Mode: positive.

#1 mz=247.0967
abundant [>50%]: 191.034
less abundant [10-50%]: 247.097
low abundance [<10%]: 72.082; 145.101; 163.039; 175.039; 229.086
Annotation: Ion C14H15O4+, likely [M+H]+ of C14H14O4; structure open. Likely class: Coumarins and derivatives. CE 27.5.
Peaks: 247.097 precursor; 229.086 C14H13O3+ (loss of H2O); 191.034 C10H7O4+ (loss of C4H8); 175.039 C10H7O3+ (loss of C4H8O)

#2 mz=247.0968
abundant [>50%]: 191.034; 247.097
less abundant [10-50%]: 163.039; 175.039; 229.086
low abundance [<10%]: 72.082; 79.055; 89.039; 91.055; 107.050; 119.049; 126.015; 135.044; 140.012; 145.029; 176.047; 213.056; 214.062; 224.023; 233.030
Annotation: Ion C14H15O4+, likely [M+H]+ of C14H14O4; structure open. Likely class: Coumarins and derivatives. CE 27.5.
Peaks: 247.097 precursor; 229.086 C14H13O3+ (loss of H2O); 191.034 C10H7O4+ (loss of C4H8); 175.039 C10H7O3+ (loss of C4H8O); 163.039 C9H7O3+ (loss of C5H8O); 145.029 C9H5O2+; 135.044 C8H7O2+; 91.055 C7H7+; 79.055 C6H7+

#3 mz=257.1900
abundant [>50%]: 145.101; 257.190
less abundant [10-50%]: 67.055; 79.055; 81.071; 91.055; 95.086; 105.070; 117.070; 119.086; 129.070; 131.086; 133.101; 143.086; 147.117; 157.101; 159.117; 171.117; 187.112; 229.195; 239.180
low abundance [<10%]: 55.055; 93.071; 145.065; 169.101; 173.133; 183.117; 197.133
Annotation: Composition C18H25O+; not identified further. CE 27.5.
Peaks: 257.190 precursor; 239.180 C18H23+ (loss of H2O); 229.195 C17H25+ (loss of CO); 197.133 C15H17+ (loss of C3H8O); 187.112 C13H15O+ (loss of C5H10); 183.117 C14H15+ (loss of C4H10O); 173.133 C13H17+ (loss of C5H8O); 171.117 C13H15+ (loss of C5H10O); 169.101 C13H13+ (loss of C5H12O); 159.117 C12H15+ (loss of C6H10O); 157.101 C12H13+; 147.117 C11H15+; 145.101 C11H13+; 145.065 C10H9O+; 143.086 C11H11+; 133.101 C10H13+; 131.086 C10H11+; 129.070 C10H9+; 119.086 C9H11+; 117.070 C9H9+; 105.070 C8H9+; 95.086 C7H11+; 93.071 C7H9+; 91.055 C7H7+; 81.071 C6H9+; 79.055 C6H7+; 67.055 C5H7+; 55.055 C4H7+

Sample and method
Organism listed for the study: Ficus carica
Mass spectrometer: Q Exactive
Project: Reference metabolome of Ficus carica, several tissues, redundant spectra removed
